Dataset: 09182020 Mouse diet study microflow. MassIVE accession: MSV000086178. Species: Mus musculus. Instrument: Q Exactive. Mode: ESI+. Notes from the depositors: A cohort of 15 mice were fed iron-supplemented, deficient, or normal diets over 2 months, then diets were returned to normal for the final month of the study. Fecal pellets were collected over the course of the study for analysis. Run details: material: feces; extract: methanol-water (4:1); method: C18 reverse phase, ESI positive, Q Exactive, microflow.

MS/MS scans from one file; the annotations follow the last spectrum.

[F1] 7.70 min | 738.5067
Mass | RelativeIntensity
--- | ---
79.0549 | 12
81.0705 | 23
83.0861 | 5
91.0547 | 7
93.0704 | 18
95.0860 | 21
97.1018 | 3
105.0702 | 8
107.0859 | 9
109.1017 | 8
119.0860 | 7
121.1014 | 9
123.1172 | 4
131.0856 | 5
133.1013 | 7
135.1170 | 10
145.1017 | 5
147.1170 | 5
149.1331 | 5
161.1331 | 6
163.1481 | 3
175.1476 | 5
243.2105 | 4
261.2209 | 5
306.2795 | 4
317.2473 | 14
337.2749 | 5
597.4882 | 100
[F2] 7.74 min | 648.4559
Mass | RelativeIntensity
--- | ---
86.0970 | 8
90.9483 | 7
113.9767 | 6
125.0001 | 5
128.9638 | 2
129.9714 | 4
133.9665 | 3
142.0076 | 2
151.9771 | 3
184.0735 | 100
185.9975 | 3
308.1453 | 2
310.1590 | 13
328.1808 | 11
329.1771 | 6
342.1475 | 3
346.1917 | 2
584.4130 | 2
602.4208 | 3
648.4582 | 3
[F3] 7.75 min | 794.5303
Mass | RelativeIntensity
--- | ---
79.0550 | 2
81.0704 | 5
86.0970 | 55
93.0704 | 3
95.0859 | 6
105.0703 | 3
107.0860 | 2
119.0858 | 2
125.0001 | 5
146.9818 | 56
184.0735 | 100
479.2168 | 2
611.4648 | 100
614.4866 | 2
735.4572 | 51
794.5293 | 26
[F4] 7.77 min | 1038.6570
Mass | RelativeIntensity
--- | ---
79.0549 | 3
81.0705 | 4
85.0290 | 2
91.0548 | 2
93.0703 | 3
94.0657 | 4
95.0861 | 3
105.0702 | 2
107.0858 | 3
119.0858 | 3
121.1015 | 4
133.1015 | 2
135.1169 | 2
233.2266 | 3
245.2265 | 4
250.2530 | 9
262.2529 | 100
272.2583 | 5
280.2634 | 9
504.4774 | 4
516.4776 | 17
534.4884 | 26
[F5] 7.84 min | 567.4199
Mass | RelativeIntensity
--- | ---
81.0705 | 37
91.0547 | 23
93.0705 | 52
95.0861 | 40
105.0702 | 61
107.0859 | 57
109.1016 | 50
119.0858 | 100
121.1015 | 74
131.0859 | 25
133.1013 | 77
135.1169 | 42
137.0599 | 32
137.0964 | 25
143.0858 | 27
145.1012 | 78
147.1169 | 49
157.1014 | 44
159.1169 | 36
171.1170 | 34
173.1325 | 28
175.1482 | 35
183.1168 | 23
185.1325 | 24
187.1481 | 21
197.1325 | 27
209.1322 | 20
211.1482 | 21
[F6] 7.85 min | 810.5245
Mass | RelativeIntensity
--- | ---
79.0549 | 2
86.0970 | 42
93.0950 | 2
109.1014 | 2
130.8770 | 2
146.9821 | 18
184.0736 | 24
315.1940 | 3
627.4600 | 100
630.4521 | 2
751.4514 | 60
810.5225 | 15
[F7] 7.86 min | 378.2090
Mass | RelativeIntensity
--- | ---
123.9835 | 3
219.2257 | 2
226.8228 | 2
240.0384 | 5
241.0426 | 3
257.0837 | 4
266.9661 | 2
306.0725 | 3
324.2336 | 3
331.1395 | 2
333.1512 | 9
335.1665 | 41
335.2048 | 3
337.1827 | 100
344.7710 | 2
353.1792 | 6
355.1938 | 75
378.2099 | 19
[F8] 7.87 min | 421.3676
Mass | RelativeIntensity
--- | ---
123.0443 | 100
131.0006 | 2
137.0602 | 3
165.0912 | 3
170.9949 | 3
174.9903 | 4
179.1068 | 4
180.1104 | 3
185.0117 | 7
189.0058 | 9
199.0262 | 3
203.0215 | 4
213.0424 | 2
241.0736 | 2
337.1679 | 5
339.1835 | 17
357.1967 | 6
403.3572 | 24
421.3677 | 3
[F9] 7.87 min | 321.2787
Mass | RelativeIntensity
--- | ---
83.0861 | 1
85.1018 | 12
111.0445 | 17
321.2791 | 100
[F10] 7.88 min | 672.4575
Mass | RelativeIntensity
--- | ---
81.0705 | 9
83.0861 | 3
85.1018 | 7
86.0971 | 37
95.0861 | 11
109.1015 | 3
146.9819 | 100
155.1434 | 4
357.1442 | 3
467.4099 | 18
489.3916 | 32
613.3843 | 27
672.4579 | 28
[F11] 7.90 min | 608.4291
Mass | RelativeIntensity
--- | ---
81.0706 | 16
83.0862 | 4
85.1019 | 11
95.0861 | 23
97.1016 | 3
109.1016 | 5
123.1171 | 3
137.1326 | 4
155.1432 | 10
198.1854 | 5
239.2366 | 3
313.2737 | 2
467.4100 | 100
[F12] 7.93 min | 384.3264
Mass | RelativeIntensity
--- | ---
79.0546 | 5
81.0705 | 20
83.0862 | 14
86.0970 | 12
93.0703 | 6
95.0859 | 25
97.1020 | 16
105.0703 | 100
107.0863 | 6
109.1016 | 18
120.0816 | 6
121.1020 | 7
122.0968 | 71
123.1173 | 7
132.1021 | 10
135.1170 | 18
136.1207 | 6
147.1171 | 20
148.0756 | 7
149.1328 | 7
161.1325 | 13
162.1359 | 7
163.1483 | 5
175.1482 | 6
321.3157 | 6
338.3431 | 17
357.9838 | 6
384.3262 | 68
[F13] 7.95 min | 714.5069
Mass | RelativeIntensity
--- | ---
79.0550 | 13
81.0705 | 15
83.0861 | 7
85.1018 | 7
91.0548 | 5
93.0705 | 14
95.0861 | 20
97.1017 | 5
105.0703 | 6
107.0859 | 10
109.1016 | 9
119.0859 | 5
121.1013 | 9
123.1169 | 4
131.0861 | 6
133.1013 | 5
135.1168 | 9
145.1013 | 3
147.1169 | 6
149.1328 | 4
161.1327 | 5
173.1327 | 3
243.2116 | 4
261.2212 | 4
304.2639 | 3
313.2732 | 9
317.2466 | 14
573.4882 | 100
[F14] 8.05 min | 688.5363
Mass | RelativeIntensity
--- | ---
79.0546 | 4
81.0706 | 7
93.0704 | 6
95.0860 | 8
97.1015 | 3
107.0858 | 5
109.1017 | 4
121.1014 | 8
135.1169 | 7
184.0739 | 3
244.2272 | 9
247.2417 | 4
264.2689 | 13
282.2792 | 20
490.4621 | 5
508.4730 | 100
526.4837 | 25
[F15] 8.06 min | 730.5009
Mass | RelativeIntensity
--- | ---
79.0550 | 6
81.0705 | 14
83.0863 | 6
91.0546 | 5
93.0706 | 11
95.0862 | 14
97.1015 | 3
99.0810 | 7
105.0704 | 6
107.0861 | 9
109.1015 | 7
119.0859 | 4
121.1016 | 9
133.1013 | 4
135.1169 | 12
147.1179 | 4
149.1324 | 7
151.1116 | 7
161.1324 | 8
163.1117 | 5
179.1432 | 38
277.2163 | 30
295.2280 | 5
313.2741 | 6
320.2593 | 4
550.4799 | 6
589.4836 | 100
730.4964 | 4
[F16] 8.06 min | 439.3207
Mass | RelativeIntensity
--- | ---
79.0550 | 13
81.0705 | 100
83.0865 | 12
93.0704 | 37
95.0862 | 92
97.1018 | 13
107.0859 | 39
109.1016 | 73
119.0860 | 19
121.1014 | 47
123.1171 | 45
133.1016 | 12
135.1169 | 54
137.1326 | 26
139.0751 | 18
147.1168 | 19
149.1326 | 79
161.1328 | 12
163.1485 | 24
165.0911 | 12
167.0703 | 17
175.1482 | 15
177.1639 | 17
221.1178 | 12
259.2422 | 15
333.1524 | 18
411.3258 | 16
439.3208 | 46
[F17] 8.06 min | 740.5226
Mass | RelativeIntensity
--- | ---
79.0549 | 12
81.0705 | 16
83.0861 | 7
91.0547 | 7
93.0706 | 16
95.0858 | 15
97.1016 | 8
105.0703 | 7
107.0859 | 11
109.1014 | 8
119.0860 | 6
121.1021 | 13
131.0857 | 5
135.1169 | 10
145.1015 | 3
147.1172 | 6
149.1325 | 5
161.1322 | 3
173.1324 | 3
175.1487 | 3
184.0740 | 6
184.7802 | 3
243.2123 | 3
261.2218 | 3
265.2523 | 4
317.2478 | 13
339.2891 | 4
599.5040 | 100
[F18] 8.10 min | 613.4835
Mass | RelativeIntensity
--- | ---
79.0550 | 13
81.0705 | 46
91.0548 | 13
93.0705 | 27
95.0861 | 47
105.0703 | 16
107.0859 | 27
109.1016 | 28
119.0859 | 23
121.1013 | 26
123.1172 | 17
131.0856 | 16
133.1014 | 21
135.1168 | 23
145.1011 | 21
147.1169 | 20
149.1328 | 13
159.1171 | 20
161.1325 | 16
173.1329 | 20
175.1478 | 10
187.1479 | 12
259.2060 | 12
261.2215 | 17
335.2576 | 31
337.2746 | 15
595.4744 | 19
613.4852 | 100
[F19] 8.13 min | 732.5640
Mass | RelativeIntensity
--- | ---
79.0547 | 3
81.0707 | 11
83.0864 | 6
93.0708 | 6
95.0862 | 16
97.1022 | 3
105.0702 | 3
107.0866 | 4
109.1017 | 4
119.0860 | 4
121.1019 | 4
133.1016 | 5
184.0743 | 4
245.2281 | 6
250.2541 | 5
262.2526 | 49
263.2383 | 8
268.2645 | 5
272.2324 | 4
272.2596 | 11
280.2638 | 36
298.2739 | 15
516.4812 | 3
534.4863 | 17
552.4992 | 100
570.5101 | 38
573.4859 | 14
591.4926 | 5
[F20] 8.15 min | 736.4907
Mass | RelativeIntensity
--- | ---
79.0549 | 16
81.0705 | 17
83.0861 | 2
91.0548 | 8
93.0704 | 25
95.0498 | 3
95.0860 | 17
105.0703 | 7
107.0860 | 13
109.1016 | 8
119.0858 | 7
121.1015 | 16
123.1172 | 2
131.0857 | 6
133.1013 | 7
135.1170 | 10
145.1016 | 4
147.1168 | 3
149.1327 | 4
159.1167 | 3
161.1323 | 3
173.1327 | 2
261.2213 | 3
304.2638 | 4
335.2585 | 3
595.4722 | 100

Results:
F1 (738.5067): phosphatidylethanolamine; PE 36:5; C41H72NO8P; [M+H]+. Sum composition; the individual chains are not resolved.
Fragment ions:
- 79.0549 C6H7+
- 81.0705 C6H9+
- 83.0861 C6H11+
- 91.0547 C7H7+
- 93.0704 C7H9+
- 95.0860 C7H11+
- 105.0702 C8H9+
- 107.0859 C8H11+
- 109.1017 C8H13+
- 119.0860 C9H11+
- 123.1172 C9H15+
- 131.0856 C10H11+
- 133.1013 C10H13+
- 135.1170 C10H15+
- 145.1017 C11H13+
- 147.1170 C11H15+
- 149.1331 C11H17+
- 161.1331 C12H17+
- 337.2749 C21H37O3+
F2 (648.4559): Not annotated.
F3 (794.5303): The ion is C42H78NNaO9P+.
Fragment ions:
- 81.0704 C6H9+
- 86.0970 C5H12N+
- 95.0859 C7H11+
- 146.9818 C2H5NaO4P+
- 735.4572 C39H69NaO9P+ (C3H9N lost)
- 794.5293 C42H78NNaO9P+ precursor
F4 (1038.6570): Not annotated.
F5 (567.4199): Ion C40H55O2+, likely [M+H]+ of C40H54O2; structure open.
Fragment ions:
- 81.0705 C6H9+
- 91.0547 C7H7+
- 93.0705 C7H9+
- 95.0861 C7H11+
- 105.0702 C8H9+
- 107.0859 C8H11+
- 109.1016 C8H13+
- 119.0858 C9H11+
- 131.0859 C10H11+
- 133.1013 C10H13+
- 135.1169 C10H15+
- 137.0599 C8H9O2+
- 137.0964 C9H13O+
- 143.0858 C11H11+
- 145.1012 C11H13+
- 147.1169 C11H15+
- 157.1014 C12H13+
- 159.1169 C12H15+
- 171.1170 C13H15+
- 173.1325 C13H17+
- 175.1482 C13H19+
- 183.1168 C14H15+
- 185.1325 C14H17+
- 187.1481 C14H19+
- 197.1325 C15H17+
- 209.1322 C16H17+
- 211.1482 C16H19+
F6 (810.5245): No annotation.
F7 (378.2090): Not annotated.
F8 (421.3676): Ion C27H49O3+, likely [M+H]+ of C27H48O3; structure open.
Fragment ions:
- 123.0443 C7H7O2+
- 403.3572 C27H47O2+ (H2O lost)
- 421.3677 C27H49O3+ precursor
Structure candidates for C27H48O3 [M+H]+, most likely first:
- 13% 5-(2-hydroxyhenicosyl)benzene-1,3-diol, CCCCCCCCCCCCCCCCCCCC(O)Cc1cc(O)cc(O)c1 (in silico)
- 87% other
F9 (321.2787): Ion C21H37O2+, likely [M+H]+ of C21H36O2; structure open.
Fragment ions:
- 85.1018 C6H13+
- 111.0445 C6H7O2+
- 321.2791 C21H37O2+ precursor
Structure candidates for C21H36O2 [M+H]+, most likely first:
- 30% Adipostatin A, CCCCCCCCCCCCCCCc1cc(O)cc(O)c1
- 30% 4-pentadecoxyphenol, CCCCCCCCCCCCCCCOc1ccc(O)cc1
- 4% 3-pentadecoxyphenol, CCCCCCCCCCCCCCCOc1cccc(O)c1
- 36% other
F10 (672.4575): [M+Na]+ of PC 26:0, C34H68NO8P.
Fragment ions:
- 81.0705 C6H9+
- 85.1018 C6H13+
- 86.0971 C5H12N+
- 95.0861 C7H11+
- 146.9819 C2H5NaO4P+
- 155.1434 C10H19O+
- 489.3916 C29H54NaO4+
- 613.3843 C31H59NaO8P+ (C3H9N lost)
- 672.4579 C34H68NNaO8P+ precursor
F11 (608.4291): phosphatidylethanolamine; PE 26:0; C31H62NO8P; [M+H]+.
Fragment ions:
- 81.0706 C6H9+
- 83.0862 C6H11+
- 85.1019 C6H13+
- 95.0861 C7H11+
- 109.1016 C8H13+
- 155.1432 C10H19O+
- 198.1854 C12H24NO+
- 467.4100 C29H55O4+
F12 (384.3264): Tentative: FA 18:2 amide of phenethylamine (C26H41NO, [M+H]+).
Fragment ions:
- 79.0546 C6H7+
- 81.0705 C6H9+
- 83.0862 C6H11+
- 86.0970 C5H12N+
- 93.0703 C7H9+
- 95.0859 C7H11+
- 97.1020 C7H13+
- 105.0703 C8H9+
- 107.0863 C8H11+
- 109.1016 C8H13+
- 120.0816 C8H10N+
- 122.0968 C8H12N+
- 123.1173 C9H15+
- 135.1170 C10H15+
- 147.1171 C11H15+
- 148.0756 C9H10NO+
- 149.1328 C11H17+
- 161.1325 C12H17+
- 163.1483 C12H19+
- 175.1482 C13H19+
- 384.3262 C26H42NO+ precursor
F13 (714.5069): Fragments are those of a phosphatidylethanolamine. Mass fits PE 34:3, C39H72NO8P, as [M+H]+. Sum composition; the individual chains are not resolved.
Fragment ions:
- 79.0550 C6H7+
- 81.0705 C6H9+
- 83.0861 C6H11+
- 85.1018 C6H13+
- 91.0548 C7H7+
- 93.0705 C7H9+
- 95.0861 C7H11+
- 97.1017 C7H13+
- 105.0703 C8H9+
- 107.0859 C8H11+
- 109.1016 C8H13+
- 119.0859 C9H11+
- 131.0861 C10H11+
- 133.1013 C10H13+
- 135.1168 C10H15+
- 147.1169 C11H15+
- 161.1327 C12H17+
- 573.4882 C37H65O4+
F14 (688.5363): The ion is C38H74NO9+. Likely class: Sphingolipids.
Fragment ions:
- 81.0706 C6H9+
- 93.0704 C7H9+
- 95.0860 C7H11+
- 107.0858 C8H11+
- 109.1017 C8H13+
- 135.1169 C10H15+
- 244.2272 C14H30NO2+
- 264.2689 C18H34N+
- 282.2792 C18H36NO+
- 490.4621 C32H60NO2+
- 508.4730 C32H62NO3+
- 526.4837 C32H64NO4+
F15 (730.5009): The ion is C39H73NO9P+.
Fragment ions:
- 79.0550 C6H7+
- 81.0705 C6H9+
- 83.0863 C6H11+
- 91.0546 C7H7+
- 93.0706 C7H9+
- 95.0862 C7H11+
- 99.0810 C6H11O+
- 105.0704 C8H9+
- 107.0861 C8H11+
- 109.1015 C8H13+
- 135.1169 C10H15+
- 149.1324 C11H17+
- 151.1116 C10H15O+
- 161.1324 C12H17+
- 163.1117 C11H15O+
- 179.1432 C12H19O+
- 277.2163 C18H29O2+
- 295.2280 C18H31O3+
- 313.2741 C19H37O3+
- 589.4836 C37H65O5+
- 730.4964 C39H73NO9P+ precursor
F16 (439.3207): Level 4: C29H43O3+.
Fragment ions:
- 79.0550 C6H7+
- 81.0705 C6H9+
- 83.0865 C6H11+
- 93.0704 C7H9+
- 95.0862 C7H11+
- 97.1018 C7H13+
- 107.0859 C8H11+
- 109.1016 C8H13+
- 119.0860 C9H11+
- 123.1171 C9H15+
- 133.1016 C10H13+
- 135.1169 C10H15+
- 137.1326 C10H17+
- 139.0751 C8H11O2+
- 147.1168 C11H15+
- 149.1326 C11H17+
- 161.1328 C12H17+
- 163.1485 C12H19+
- 165.0911 C10H13O2+
- 167.0703 C9H11O3+
- 175.1482 C13H19+
- 177.1639 C13H21+
- 221.1178 C13H17O3+
- 259.2422 C19H31+
- 411.3258 C28H43O2+ (CO lost)
- 439.3208 C29H43O3+ precursor
F17 (740.5226): The ion is C41H75NO8P+. Likely class: Glycerophospholipids.
Fragment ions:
- 79.0549 C6H7+
- 81.0705 C6H9+
- 83.0861 C6H11+
- 91.0547 C7H7+
- 93.0706 C7H9+
- 95.0858 C7H11+
- 97.1016 C7H13+
- 105.0703 C8H9+
- 107.0859 C8H11+
- 109.1014 C8H13+
- 119.0860 C9H11+
- 131.0857 C10H11+
- 135.1169 C10H15+
- 147.1172 C11H15+
- 149.1325 C11H17+
- 184.0740 C5H15NO4P+
- 317.2478 C21H33O2+
- 599.5040 C39H67O4+
F18 (613.4835): Ion C39H65O5+, likely [M+H]+ of C39H64O5; structure open.
Fragment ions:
- 79.0550 C6H7+
- 81.0705 C6H9+
- 91.0548 C7H7+
- 93.0705 C7H9+
- 95.0861 C7H11+
- 105.0703 C8H9+
- 107.0859 C8H11+
- 109.1016 C8H13+
- 119.0859 C9H11+
- 123.1172 C9H15+
- 131.0856 C10H11+
- 133.1014 C10H13+
- 135.1168 C10H15+
- 145.1011 C11H13+
- 147.1169 C11H15+
- 149.1328 C11H17+
- 159.1171 C12H15+
- 161.1325 C12H17+
- 173.1329 C13H17+
- 175.1478 C13H19+
- 187.1479 C14H19+
- 259.2060 C18H27O+
- 261.2215 C18H29O+
- 337.2746 C21H37O3+
- 595.4744 C39H63O4+ (H2O lost)
- 613.4852 C39H65O5+ precursor
F19 (732.5640): Ion C40H78NO10+, likely [M+H]+ of C40H77NO10; structure open.
Fragment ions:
- 81.0707 C6H9+
- 83.0864 C6H11+
- 93.0708 C7H9+
- 95.0862 C7H11+
- 107.0866 C8H11+
- 119.0860 C9H11+
- 133.1016 C10H13+
- 245.2281 C18H29+
- 250.2541 C17H32N+
- 263.2383 C18H31O+
- 268.2645 C17H34NO+
- 272.2596 C16H34NO2+
- 280.2638 C18H34NO+
- 552.4992 C34H66NO4+
- 570.5101 C34H68NO5+
F20 (736.4907): Level 3: PE 36:6 | C41H70NO8P | [M+H]+.
Fragment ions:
- 79.0549 C6H7+
- 81.0705 C6H9+
- 91.0548 C7H7+
- 93.0704 C7H9+
- 95.0860 C7H11+
- 105.0703 C8H9+
- 107.0860 C8H11+
- 109.1016 C8H13+
- 119.0858 C9H11+
- 131.0857 C10H11+
- 133.1013 C10H13+
- 135.1170 C10H15+
- 145.1016 C11H13+
- 304.2638 C20H34NO+
